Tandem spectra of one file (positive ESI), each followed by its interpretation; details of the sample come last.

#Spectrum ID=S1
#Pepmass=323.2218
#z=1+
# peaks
- 231.1741/75
- 213.1637/60 C16H21+ loss of C3H10O4
- 171.1170/31 C13H15+ loss of C6H16O4
- 147.1168/70 C11H15+ loss of C8H16O4
- 135.1169/48 C10H15+ loss of C9H16O4
- 133.1012/100 C10H13+ loss of C9H18O4
- 121.1013/70 C9H13+
- 119.0858/49 C9H11+
- 107.0861/34 C8H11+
- 105.0702/36 C8H9+
- 93.0703/51 C7H9+
- 91.0546/34 C7H7+
- 81.0705/37 C6H9+
- 67.0549/33 C5H7+
Interpretation: The ion is C19H31O4+. Confidence 1.00. Observed at 507 s.

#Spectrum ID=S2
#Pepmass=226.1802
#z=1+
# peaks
- 226.1802/97 C13H24NO2+ (precursor)
- 180.1747/100 C12H22N+ loss of CH2O2
- 163.1479/50 C12H19+ loss of CH5NO2
- 121.1014/33 C9H13+ loss of C4H11NO2
- 107.0859/36 C8H11+ loss of C5H13NO2
- 97.1016/45 C7H13+ loss of C6H11NO2
- 95.0859/50 C7H11+ loss of C6H13NO2
- 93.0703/24 C7H9+ loss of C6H15NO2
- 83.0861/66 C6H11+ loss of C7H13NO2
- 81.0704/63 C6H9+ loss of C7H15NO2
- 69.0704/36 C5H9+ loss of C8H15NO2
- 67.0548/21 C5H7+ loss of C8H17NO2
- 57.0705/25 C4H9+ loss of C9H15NO2
- 55.0550/25 C4H7+ loss of C9H17NO2
Interpretation: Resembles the [M+H-H2O]+ spectrum of FA 13:1;O2 (m/z 227.1642); the precursor differs by +HN -O. (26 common, 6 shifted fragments) Ion formula C13H24NO2+. Likely change: O replaced by NH (such as acid to amide). The scaffold is a hypothesis. Observed at 405 s.

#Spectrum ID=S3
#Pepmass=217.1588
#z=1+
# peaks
- 217.1589/100 C15H21O+ (precursor)
- 194.9433/15
- 135.0802/7 C9H11O+ loss of C6H10
- 133.1016/5 C10H13+ loss of C5H8O
- 127.9453/5
- 123.1171/27 C9H15+ loss of C6H6O
- 109.1016/28 C8H13+ loss of C7H8O
- 107.0857/5 C8H11+ loss of C7H10O
- 98.0605/14
- 95.0860/7 C7H11+ loss of C8H10O
- 93.0698/6 C7H9+ loss of C8H12O
- 93.0340/29 C6H5O+ loss of C9H16
- 81.0704/5 C6H9+ loss of C9H12O
- 67.0446/4
Interpretation: The ion is C15H21O+. Confidence 0.99. Observed at 424 s.

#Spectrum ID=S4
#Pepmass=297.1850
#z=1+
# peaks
- 297.1851/100 C20H25O2+ (precursor)
- 282.1612/26
- 251.1795/40 C19H23+ loss of CH2O2
- 237.1642/9 C18H21+ loss of C2H4O2
- 236.1571/28 C18H20+•
- 209.1324/15 C16H17+ loss of C4H8O2
- 195.1169/27 C15H15+ loss of C5H10O2
- 181.1019/6 C14H13+ loss of C6H12O2
- 169.1016/7 C13H13+ loss of C7H12O2
- 157.1015/7 C12H13+ loss of C8H12O2
- 145.1013/82 C11H13+ loss of C9H12O2
- 131.0854/11 C10H11+ loss of C10H14O2
- 107.0856/7 C8H11+ loss of C12H14O2
- 95.0860/8 C7H11+
Interpretation: The ion is C20H25O2+. Class: Prenol lipids. Confidence 1.00. Observed at 435 s.

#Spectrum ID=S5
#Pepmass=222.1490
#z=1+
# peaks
- 222.1489/100 C13H20NO2+ (precursor)
- 204.1382/10 C13H18NO+ loss of H2O
- 194.1539/14 C12H20NO+ loss of CO
- 179.1061/15
- 150.0914/62 C9H12NO+ loss of C4H8O
- 122.0967/26 C8H12N+ loss of C5H8O2
- 108.0812/30 C7H10N+ loss of C6H10O2
- 108.0446/7 C6H6NO+ loss of C7H14O
- 106.0656/16 C7H8N+ loss of C6H12O2
- 99.0445/21 C5H7O2+ loss of C8H13N
- 80.0500/7 C5H6N+ loss of C8H14O2
- 79.0547/6 C6H7+ loss of C7H13NO2
- 70.0656/7 C4H8N+ loss of C9H12O2
- 68.0501/20 C4H6N+ loss of C9H14O2
Interpretation: The ion is C13H20NO2+. Possibly formed in the source. Confidence 1.00. Observed at 138 s.

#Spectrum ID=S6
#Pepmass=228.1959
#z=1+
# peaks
- 193.1588/13 C13H21O+ loss of H2O + NH3
- 175.1481/32 C13H19+ loss of 2 H2O + NH3
- 133.1012/13 C10H13+ loss of C3H13NO2
- 119.0861/11 C9H11+ loss of C4H15NO2
- 111.0808/9 C7H11O+ loss of C6H15NO
- 109.1016/57 C8H13+ loss of C5H13NO2
- 97.1016/25 C7H13+ loss of C6H13NO2
- 95.0860/100 C7H11+ loss of C6H15NO2
- 93.0704/11 C7H9+ loss of C6H17NO2
- 83.0861/40 C6H11+ loss of C7H15NO2
- 81.0704/48 C6H9+ loss of C7H17NO2
- 69.0704/24 C5H9+ loss of C8H17NO2
- 67.0549/33 C5H7+ loss of C8H19NO2
- 55.0550/22 C4H7+ loss of C9H19NO2
Interpretation: The ion is C13H26NO2+. Class: Fatty Acyls. Confidence 1.00. Observed at 451 s.

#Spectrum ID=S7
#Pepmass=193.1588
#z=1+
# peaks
- 193.1588/100 C13H21O+ (precursor)
- 175.1483/14 C13H19+ loss of H2O
- 169.9743/3
- 151.1116/10 C10H15O+ loss of C3H6
- 137.0961/68 C9H13O+ loss of C4H8
- 135.1170/11 C10H15+ loss of C3H6O
- 133.1011/4 C10H13+ loss of C3H8O
- 123.0807/3 C8H11O+ loss of C5H10
- 121.1015/5 C9H13+ loss of C4H8O
- 119.0857/6 C9H11+ loss of C4H10O
- 109.1015/14 C8H13+ loss of C5H8O
- 95.0857/4 C7H11+ loss of C6H10O
- 93.0703/3 C7H9+ loss of C6H12O
- 67.0548/3 C5H7+ loss of C8H14O
Interpretation: Likely formula C13H20O ([M+H]+, ion C13H21O+). Confidence 0.80. Observed at 395 s.
Ranked candidates for C13H20O [M+H]+: 0.42 Ionone, CC(=O)C=CC1C(C)=CCCC1(C)C; 0.04 3,5,5-trimethyl-6-(2-methylprop-1-enyl)cyclohex-3-en-1-one, CC(C)=CC1C(=O)CC(C)=CC1(C)C; 0.54 something else

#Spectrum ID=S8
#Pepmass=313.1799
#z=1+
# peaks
- 313.1797/84 C20H25O3+ (precursor)
- 267.1740/15
- 252.1517/7
- 211.1118/7 C15H15O+ loss of C5H10O2
- 185.0961/44 C13H13O+ loss of C7H12O2
- 159.0806/100 C11H11O+ loss of C9H14O2
- 157.1007/7 C12H13+ loss of C8H12O3
- 145.0650/6 C10H9O+ loss of C10H16O2
- 131.0849/3
- 129.0701/3
- 116.0438/3
- 95.0862/3
- 62.0293/3
- 61.9265/3
Interpretation: The ion is C20H25O3+. Class: Prenol lipids. Confidence 1.00. Observed at 444 s.

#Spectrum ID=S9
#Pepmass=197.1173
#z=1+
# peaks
- 197.1174/78 C11H17O3+ (precursor)
- 179.1068/100 C11H15O2+ loss of H2O
- 161.0963/31 C11H13O+ loss of 2 H2O
- 151.1121/8 C10H15O+ loss of CH2O2
- 137.0963/6 C9H13O+ loss of C2H4O2
- 135.1170/54 C10H15+ loss of CH2O3
- 133.1013/41 C10H13+ loss of CH2O2 + H2O
- 123.0442/4 C7H7O2+ loss of C4H10O
- 119.0856/5 C9H11+ loss of C2H6O3
- 109.1016/5 C8H13+ loss of C3H4O3
- 107.0859/42 C8H11+ loss of C3H6O3
- 105.0703/8 C8H9+ loss of C3H8O3
- 93.0702/15 C7H9+ loss of C4H8O3
- 91.0547/4 C7H7+ loss of C4H10O3
Interpretation: Level 2: Loliolide | C11H16O3 | [M+H]+ | CC1(C)CC(O)CC2(C)OC(=O)C=C12. Observed at 247 s.

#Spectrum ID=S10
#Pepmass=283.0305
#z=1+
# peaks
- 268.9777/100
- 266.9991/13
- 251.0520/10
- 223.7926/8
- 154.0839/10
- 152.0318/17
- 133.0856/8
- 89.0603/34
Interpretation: No annotation. Observed at 111 s.

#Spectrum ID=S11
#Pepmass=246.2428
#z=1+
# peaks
- 246.2427/100 C14H32NO2+ (precursor)
- 228.2323/9 C14H30NO+ loss of H2O
- 220.8839/1
- 202.2166/2 C12H28NO+ loss of C2H4O
- 118.8881/1
- 106.0867/10
- 102.0918/4
- 88.0762/12
- 85.1017/1 C6H13+ loss of C8H19NO2
- 71.0862/2 C5H11+ loss of C9H21NO2
- 70.0658/6
- 62.0607/1
- 58.0658/1
- 57.0706/4 C4H9+ loss of C10H23NO2
Interpretation: The ion is C14H32NO2+. Confidence 1.00. Observed at 335 s.

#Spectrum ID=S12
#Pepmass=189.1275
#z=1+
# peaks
- 189.1275/100 C13H17O+ (precursor)
- 174.1041/6
- 171.1169/69 C13H15+ loss of H2O
- 165.9820/6
- 159.1169/16 C12H15+ loss of CH2O
- 156.0934/34 C12H12+•
- 147.1170/12 C11H15+ loss of C2H2O
- 147.0805/4 C10H11O+ loss of C3H6
- 145.1010/16 C11H13+ loss of C2H4O
- 143.0856/4 C11H11+ loss of C2H6O
- 137.9875/4
- 119.0856/8 C9H11+ loss of C4H6O
- 105.0700/3 C8H9+ loss of C5H8O
- 69.0342/5 C4H5O+ loss of C9H12
Interpretation: The ion is C13H17O+. Confidence 1.00. Observed at 386 s.

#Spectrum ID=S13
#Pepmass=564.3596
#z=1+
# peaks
- 303.3203/3
- 216.9126/3
- 216.8867/5
- 177.1119/9 C8H17O4+
- 133.0862/44 C6H13O3+
- 131.0704/2 C6H11O3+
- 89.0602/100 C4H9O2+
- 87.0447/11 C4H7O2+
Interpretation: Level 3: C24H50O13 | [M+NH4]+ | dodecaethylene glycol or isomer | OCCOCCOCCOCCOCCOCCOCCOCCOCCOCCOCCOCCO. Compound class: Organooxygen compounds. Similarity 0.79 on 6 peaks. Observed at 222 s.

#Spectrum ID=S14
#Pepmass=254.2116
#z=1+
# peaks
- 237.1843/13
- 135.1166/20 C10H15+ loss of C5H13NO2
- 121.1016/35 C9H13+ loss of C6H15NO2
- 109.1017/71 C8H13+ loss of C7H15NO2
- 107.0857/17 C8H11+ loss of C7H17NO2
- 97.1015/10 C7H13+ loss of C8H15NO2
- 95.0860/100 C7H11+ loss of C8H17NO2
- 93.0701/23 C7H9+ loss of C8H19NO2
- 83.0858/16 C6H11+ loss of C9H17NO2
- 81.0705/66 C6H9+ loss of C9H19NO2
- 79.0548/9 C6H7+ loss of C9H21NO2
- 69.0706/13 C5H9+ loss of C10H19NO2
- 67.0549/55 C5H7+ loss of C10H21NO2
- 55.0549/12 C4H7+ loss of C11H21NO2
Interpretation: The ion is C15H28NO2+. Confidence 1.00. Observed at 521 s.

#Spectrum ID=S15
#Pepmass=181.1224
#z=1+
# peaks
- 181.1221/41 C11H17O2+ (precursor)
- 163.1118/100 C11H15O+ loss of H2O
- 157.9482/10
- 145.1009/13 C11H13+ loss of 2 H2O
- 135.0807/10 C9H11O+ loss of C2H6O
- 125.0600/64 C7H9O2+ loss of C4H8
- 121.1011/16 C9H13+ loss of C2H4O2
- 107.0856/7 C8H11+ loss of C3H6O2
- 97.0650/18 C6H9O+ loss of C5H8O
- 95.0494/17 C6H7O+ loss of C5H10O
- 93.0705/9 C7H9+ loss of C4H8O2
- 83.0497/27 C5H7O+ loss of C6H10O
- 81.0341/6 C5H5O+ loss of C6H12O
- 57.0707/21 C4H9+ loss of C7H8O2
Interpretation: Likely formula C11H16O2 ([M+H]+, ion C11H17O2+). Confidence 0.93. Observed at 205 s.
Ranked candidates for C11H16O2 [M+H]+: 0.07 3-methyl-1-(7-oxabicyclo[2.2.1]heptan-2-yl)but-2-en-1-one, CC(C)=CC(=O)C1CC2CCC1O2; 0.06 2,2-dimethyl-5,6,7,8-tetrahydro-3H-chromen-4-one, CC1(C)CC(=O)C2=C(CCCC2)O1; 0.03 CC(C)=CC(=O)CC1CCCC1=O (in silico); 0.84 something else

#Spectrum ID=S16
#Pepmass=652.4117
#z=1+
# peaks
- 177.1122/7 C8H17O4+
- 133.0861/39 C6H13O3+
- 89.0602/100 C4H9O2+
- 87.0444/11 C4H7O2+
Interpretation: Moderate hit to HO-PEG14-OH, OCCOCCOCCOCCOCCOCCOCCOCCOCCOCCOCCOCCOCCOCCO; C28H58O15 as [M+NH4]+. The formula is firmer than the structure. Observed at 242 s.

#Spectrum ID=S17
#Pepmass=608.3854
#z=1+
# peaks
- 303.3477/2
- 303.3134/3
- 216.7504/10
- 177.1115/7
- 133.0860/40 C6H13O3+
- 89.0602/100 C4H9O2+
- 87.0445/11 C4H7O2+
- 73.0655/2
Interpretation: Best structure, with high confidence: HO-PEG13-OH, OCCOCCOCCOCCOCCOCCOCCOCCOCCOCCOCCOCCOCCO (C26H54O14, [M+NH4]+). Class: Organooxygen compounds. Confidence 0.96. Observed at 232 s.
Ranked candidates for C26H54O14 [M+NH4]+: 0.96 HO-PEG13-OH, OCCOCCOCCOCCOCCOCCOCCOCCOCCOCCOCCOCCOCCO; 0.04 something else

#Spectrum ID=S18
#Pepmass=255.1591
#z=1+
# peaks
- 195.1380/100 C12H19O2+ loss of C2H4O2
- 193.1591/7 C13H21O+ loss of CH2O3
- 191.1431/8 C13H19O+ loss of CH2O2 + H2O
- 167.1428/11 C11H19O+ loss of C3H4O3
- 151.1482/16 C11H19+ loss of C3H4O4
- 149.1326/15 C11H17+ loss of C3H6O4
- 139.0756/21 C8H11O2+ loss of C6H12O2
- 137.0961/12 C9H13O+ loss of C5H10O3
- 135.0807/6 C9H11O+ loss of C5H12O3
- 125.0965/7 C8H13O+ loss of C6H10O3
- 111.0806/6 C7H11O+ loss of C7H12O3
- 109.1015/22 C8H13+ loss of C6H10O4
- 95.0859/8 C7H11+ loss of C7H12O4
- 57.0706/18 C4H9+ loss of C10H14O4
Interpretation: Likely formula C14H22O4 ([M+H]+, ion C14H23O4+). Confidence 0.91. Observed at 462 s.

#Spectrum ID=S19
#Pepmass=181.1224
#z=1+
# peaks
- 181.1223/30 C11H17O2+ (precursor)
- 163.1114/19 C11H15O+ loss of H2O
- 145.1013/20 C11H13+ loss of 2 H2O
- 135.1169/22 C10H15+ loss of CH2O2
- 135.0806/24 C9H11O+ loss of C2H6O
- 125.0600/31 C7H9O2+ loss of C4H8
- 116.9721/15
- 111.0444/100 C6H7O2+ loss of C5H10
- 107.0859/30 C8H11+ loss of C3H6O2
- 95.0861/18 C7H11+ loss of C4H6O2
- 93.0704/21 C7H9+ loss of C4H8O2
- 83.0495/13 C5H7O+ loss of C6H10O
- 57.0706/14 C4H9+ loss of C7H8O2
- 55.0549/20 C4H7+ loss of C7H10O2
Interpretation: Likely formula C11H16O2 ([M+H]+, ion C11H17O2+). Confidence 0.85. Observed at 437 s.

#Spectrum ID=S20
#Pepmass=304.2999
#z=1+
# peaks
- 304.2998/95 C21H38N+ (precursor)
- 297.1781/6
- 226.8932/27
- 212.2375/49 C14H30N+ loss of C7H8
- 208.8827/10
- 165.0915/5
- 115.8800/4
- 91.0547/100 C7H7+
- 80.0496/5 C5H6N+
- 75.8812/5
- 58.0659/35 C3H8N+
- 55.0617/5
Interpretation: Benzododecinium, CCCCCCCCCCCC[N+](C)(C)Cc1ccccc1 or a close isomer (C21H38N, [M]+). Class: Benzene and substituted derivatives. Confidence 0.97. Observed at 537 s.
Ranked candidates for C21H38N [M]+: 0.97 Benzododecinium, CCCCCCCCCCCC[N+](C)(C)Cc1ccccc1; 0.03 something else

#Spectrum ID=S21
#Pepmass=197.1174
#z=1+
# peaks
- 197.1172/67 C11H17O3+ (precursor)
- 179.1067/100 C11H15O2+ loss of H2O
- 161.0961/38 C11H13O+ loss of 2 H2O
- 151.1121/6 C10H15O+ loss of CH2O2
- 141.0542/5
- 135.1169/50 C10H15+ loss of CH2O3
- 133.1013/50 C10H13+ loss of CH2O2 + H2O
- 109.1016/5 C8H13+ loss of C3H4O3
- 109.0653/9 C7H9O+ loss of C4H8O2
- 107.0858/50 C8H11+ loss of C3H6O3
- 105.0702/7 C8H9+ loss of C3H8O3
- 95.0494/6 C6H7O+ loss of C5H10O2
- 93.0705/15 C7H9+ loss of C4H8O3
- 91.0544/5 C7H7+ loss of C4H10O3
Interpretation: Neutral formula C11H16O3 ([M+H]+); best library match Loliolide, SMILES CC1(C)CC(O)CC2(C)OC(=O)C=C12. Belongs to Organoheterocyclic compounds / Benzofurans. Observed at 224 s.

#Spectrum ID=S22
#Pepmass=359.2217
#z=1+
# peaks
- 359.2201/16 C22H31O4+ (precursor)
- 341.2133/4 C22H29O3+ loss of H2O
- 300.7506/4
- 283.1695/8 C19H23O2+ loss of C3H8O2
- 280.9010/4
- 193.0860/100 C11H13O3+ loss of C11H18O
- 165.1277/19 C11H17O+ loss of C11H14O3
- 107.0858/25 C8H11+
- 84.0463/3
- 79.8817/4
- 70.9267/4
Interpretation: The ion is C22H31O4+. Confidence 1.00. Observed at 475 s.

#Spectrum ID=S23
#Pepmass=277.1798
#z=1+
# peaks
- 277.1802/5 C17H25O3+ (precursor)
- 231.1744/5 C16H23O+ loss of CH2O2
- 175.1113/3
- 149.0957/3
- 147.1163/3
- 137.0598/100 C8H9O2+ loss of C9H16O
- 133.1014/3
- 119.0860/3
- 111.0446/12 C6H7O2+ loss of C11H18O
- 109.0653/8 C7H9O+ loss of C10H16O2
- 95.0857/4 C7H11+ loss of C10H14O3
- 81.0705/15 C6H9+ loss of C11H16O3
- 69.0704/3
- 55.0186/3
Interpretation: The ion is C17H25O3+. Confidence 1.00. Observed at 497 s.

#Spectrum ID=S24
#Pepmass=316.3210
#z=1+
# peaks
- 316.3212/100 C19H42NO2+ (precursor)
- 240.1922/3
- 221.1141/10
- 106.0865/38
- 103.9632/3
- 99.0984/3
- 88.0763/19
- 85.1020/6 C6H13+
- 71.0861/8 C5H11+
- 70.0656/10
- 57.0705/14 C4H9+
Interpretation: The ion is C19H42NO2+. Confidence 1.00. Observed at 510 s.

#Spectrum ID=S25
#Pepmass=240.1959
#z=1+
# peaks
- 240.1971/9 C14H26NO2+ (precursor)
- 187.1484/14 C14H19+ loss of 2 H2O + NH3
- 135.1173/9 C10H15+ loss of C4H11NO2
- 121.1013/28 C9H13+ loss of C5H13NO2
- 109.1016/24 C8H13+ loss of C6H13NO2
- 107.0858/13 C8H11+ loss of C6H15NO2
- 95.0860/100 C7H11+ loss of C7H15NO2
- 93.0706/19 C7H9+ loss of C7H17NO2
- 83.0860/13 C6H11+ loss of C8H15NO2
- 81.0704/61 C6H9+ loss of C8H17NO2
- 79.0548/9 C6H7+ loss of C8H19NO2
- 69.0705/11 C5H9+ loss of C9H17NO2
- 67.0549/32 C5H7+ loss of C9H19NO2
- 55.0550/12 C4H7+ loss of C10H19NO2
Interpretation: The ion is C14H26NO2+. Confidence 0.99. Observed at 472 s.

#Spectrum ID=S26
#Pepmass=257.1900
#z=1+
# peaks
- 257.1902/61 C18H25O+ (precursor)
- 213.1646/10 C16H21+ loss of C2H4O
- 199.1483/32 C15H19+ loss of C3H6O
- 173.1326/19 C13H17+ loss of C5H8O
- 171.1164/11 C13H15+ loss of C5H10O
- 159.1169/14 C12H15+ loss of C6H10O
- 157.1014/13 C12H13+ loss of C6H12O
- 143.0858/10 C11H11+ loss of C7H14O
- 135.0802/18 C9H11O+ loss of C9H14
- 121.1014/100 C9H13+ loss of C9H12O
- 119.0858/14 C9H11+ loss of C9H14O
- 109.1014/10 C8H13+ loss of C10H12O
- 107.0860/15 C8H11+ loss of C10H14O
- 93.0705/9 C7H9+ loss of C11H16O
Interpretation: The ion is C18H25O+. Class: Prenol lipids. Confidence 1.00. Observed at 522 s.

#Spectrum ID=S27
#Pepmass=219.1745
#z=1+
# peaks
- 219.1745/100 C15H23O+ (precursor)
- 211.8994/4
- 203.1431/27 C14H19O+ loss of CH4
- 196.0079/7
- 195.9424/5
- 172.9922/10
- 159.1169/3 C12H15+ loss of C3H8O
- 108.9530/3
- 81.0705/4 C6H9+ loss of C9H14O
Interpretation: The ion is C15H23O+. Confidence 0.91. Observed at 343 s.
Ranked candidates for C15H22O [M+H]+: 0.11 2-[1-methyl-2,4-bis(prop-1-en-2-yl)cyclohexyl]ethenone, C=C(C)C1CCC(C)(C=C=O)C(C(=C)C)C1; 0.89 something else

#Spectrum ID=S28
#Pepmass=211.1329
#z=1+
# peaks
- 211.1329/84 C12H19O3+ (precursor)
- 193.1229/7 C12H17O2+ loss of H2O
- 165.1273/11 C11H17O+ loss of CH2O2
- 153.0910/81 C9H13O2+ loss of C3H6O
- 151.1118/14 C10H15O+ loss of C2H4O2
- 141.0909/6 C8H13O2+ loss of C4H6O
- 127.0756/4 C7H11O2+ loss of C5H8O
- 125.0962/15 C8H13O+ loss of C4H6O2
- 123.0806/100 C8H11O+ loss of C4H8O2
- 113.0599/5 C6H9O2+ loss of C6H10O
- 111.0444/22 C6H7O2+ loss of C6H12O
- 107.0857/4
- 95.0861/5 C7H11+ loss of C5H8O3
- 71.0498/13 C4H7O+ loss of C8H12O2
Interpretation: The ion is C12H19O3+. Confidence 1.00. Observed at 367 s.

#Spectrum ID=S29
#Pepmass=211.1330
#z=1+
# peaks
- 211.1329/85 C12H19O3+ (precursor)
- 193.1582/7
- 193.1220/11 C12H17O2+ loss of H2O
- 165.1277/9 C11H17O+ loss of CH2O2
- 153.0911/72 C9H13O2+ loss of C3H6O
- 153.0781/9
- 151.1116/13 C10H15O+ loss of C2H4O2
- 127.0758/12 C7H11O2+ loss of C5H8O
- 125.0965/16 C8H13O+ loss of C4H6O2
- 123.0806/100 C8H11O+ loss of C4H8O2
- 111.0446/18 C6H7O2+ loss of C6H12O
- 95.0856/7 C7H11+ loss of C5H8O3
- 81.0707/10 C6H9+ loss of C6H10O3
- 71.0495/11 C4H7O+ loss of C8H12O2
Interpretation: The ion is C12H19O3+. Confidence 1.00. Observed at 394 s.

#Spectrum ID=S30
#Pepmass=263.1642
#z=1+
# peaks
- 263.1640/100 C16H23O3+ (precursor)
- 245.1532/11
- 217.2339/26
- 207.1019/14 C12H15O3+ loss of C4H8
- 203.1433/16 C14H19O+ loss of C2H4O2
- 189.0907/15 C12H13O2+ loss of C4H10O
- 161.0959/28 C11H13O+ loss of C5H10O2
- 159.1165/10 C12H15+ loss of C4H8O3
- 147.0805/17 C10H11O+ loss of C6H12O2
- 135.0805/9 C9H11O+ loss of C7H12O2
- 133.1017/13 C10H13+ loss of C6H10O3
- 119.0858/14 C9H11+ loss of C7H12O3
- 105.0702/7 C8H9+ loss of C8H14O3
- 81.0703/9 C6H9+ loss of C10H14O3
Interpretation: The ion is C16H23O3+. Confidence 1.00. Observed at 415 s.

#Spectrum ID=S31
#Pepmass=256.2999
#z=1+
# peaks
- 256.2993/100 C17H38N+ (precursor)
- 232.9626/4
- 144.1748/23 C9H22N+ loss of C8H16
- 71.0861/21 C5H11+ loss of C12H27N
- 57.0706/24 C4H9+ loss of C13H29N
Interpretation: The ion is C17H38N+. Class: Organonitrogen compounds. Confidence 1.00. Observed at 449 s.

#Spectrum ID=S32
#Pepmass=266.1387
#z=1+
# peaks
- 234.1129/22 C13H16NO3+ loss of CH4O
- 221.1554/5
- 221.1356/5
- 192.1020/100 C11H14NO2+ loss of C3H6O2
- 180.1018/8 C10H14NO2+ loss of C4H6O2
- 172.9245/3
- 146.0969/4 C10H12N+ loss of C4H8O4
- 134.0965/35 C9H12N+ loss of C5H8O4
- 132.0813/9 C9H10N+ loss of C5H10O4
- 121.1203/4
- 105.0702/61 C8H9+ loss of C6H11NO4
Interpretation: The ion is C14H20NO4+. Class: Carboxylic acids and derivatives. Confidence 1.00. Observed at 344 s.

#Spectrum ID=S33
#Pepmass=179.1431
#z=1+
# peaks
- 179.1432/76 C12H19O+ (precursor)
- 161.1330/7 C12H17+ loss of H2O
- 155.9748/9
- 137.0961/7 C9H13O+ loss of C3H6
- 133.1015/5 C10H13+ loss of C2H6O
- 128.9510/10
- 123.0806/26 C8H11O+ loss of C4H8
- 119.0860/5 C9H11+ loss of C3H8O
- 109.0654/15 C7H9O+ loss of C5H10
- 107.0857/6 C8H11+ loss of C4H8O
- 95.0861/12 C7H11+ loss of C5H8O
- 95.0496/100 C6H7O+ loss of C6H12
- 81.0702/9 C6H9+ loss of C6H10O
- 67.0548/21 C5H7+ loss of C7H12O
Interpretation: The ion is C12H19O+. Confidence 1.00. Observed at 530 s.

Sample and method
Source given for the study: environmental samples
MS platform: Q Exactive HF
Preparation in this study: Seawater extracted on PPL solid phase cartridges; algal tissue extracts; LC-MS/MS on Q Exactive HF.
Material: algal tissue extract
Setting: kelp forest site 1
Data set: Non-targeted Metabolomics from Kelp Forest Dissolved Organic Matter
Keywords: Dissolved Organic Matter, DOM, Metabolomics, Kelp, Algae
